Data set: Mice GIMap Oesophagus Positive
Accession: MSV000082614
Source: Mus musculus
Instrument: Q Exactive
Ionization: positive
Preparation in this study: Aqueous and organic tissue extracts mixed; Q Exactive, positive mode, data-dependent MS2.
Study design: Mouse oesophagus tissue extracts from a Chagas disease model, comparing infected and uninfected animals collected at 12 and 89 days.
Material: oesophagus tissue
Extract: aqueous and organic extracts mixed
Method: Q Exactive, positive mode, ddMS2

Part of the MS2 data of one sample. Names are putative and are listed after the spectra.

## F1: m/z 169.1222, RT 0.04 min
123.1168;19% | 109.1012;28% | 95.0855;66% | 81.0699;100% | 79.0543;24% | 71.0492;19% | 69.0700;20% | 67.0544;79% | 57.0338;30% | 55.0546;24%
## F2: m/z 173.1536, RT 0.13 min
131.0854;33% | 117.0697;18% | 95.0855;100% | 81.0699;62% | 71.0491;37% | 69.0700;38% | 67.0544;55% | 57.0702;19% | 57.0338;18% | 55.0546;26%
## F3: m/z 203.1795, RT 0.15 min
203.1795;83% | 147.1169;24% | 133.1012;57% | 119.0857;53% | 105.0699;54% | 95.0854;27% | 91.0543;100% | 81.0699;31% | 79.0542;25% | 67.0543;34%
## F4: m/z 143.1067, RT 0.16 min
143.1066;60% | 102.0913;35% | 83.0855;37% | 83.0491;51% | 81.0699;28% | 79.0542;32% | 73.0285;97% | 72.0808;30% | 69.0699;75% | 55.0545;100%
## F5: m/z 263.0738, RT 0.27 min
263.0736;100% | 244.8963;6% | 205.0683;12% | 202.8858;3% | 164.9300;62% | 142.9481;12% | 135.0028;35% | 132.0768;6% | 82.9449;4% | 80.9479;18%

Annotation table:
F1 (169.1222): Ion formula C10H17O2+; adduct and structure open.
Peak assignments: 55.0546 = C4H7+; 57.0338 = C3H5O+; 67.0544 = C5H7+; 69.0700 = C5H9+; 71.0492 = C4H7O+; 79.0543 = C6H7+; 81.0699 = C6H9+; 95.0855 = C7H11+; 109.1012 = C8H13+; 123.1168 = C9H15+
F2 (173.1536): Ion formula C10H21O2+; adduct and structure open.
Peak assignments: 55.0546 = C4H7+; 57.0338 = C3H5O+; 57.0702 = C4H9+; 67.0544 = C5H7+; 69.0700 = C5H9+; 71.0491 = C4H7O+; 81.0699 = C6H9+; 95.0855 = C7H11+
F3 (203.1795): Ion formula C15H23+; adduct and structure open. Confidence 1.00.
Peak assignments: 67.0543 = C5H7+; 79.0542 = C6H7+; 81.0699 = C6H9+; 91.0543 = C7H7+; 95.0854 = C7H11+; 105.0699 = C8H9+; 119.0857 = C9H11+; 133.1012 = C10H13+; 147.1169 = C11H15+; 203.1795 = precursor
F4 (143.1067): Ion formula C8H15O2+; adduct and structure open.
Peak assignments: 55.0545 = C4H7+; 69.0699 = C5H9+; 73.0285 = C3H5O2+; 79.0542 = C6H7+; 81.0699 = C6H9+; 83.0491 = C5H7O+; 83.0855 = C6H11+; 143.1066 = precursor
F5 (263.0738): Unassigned.
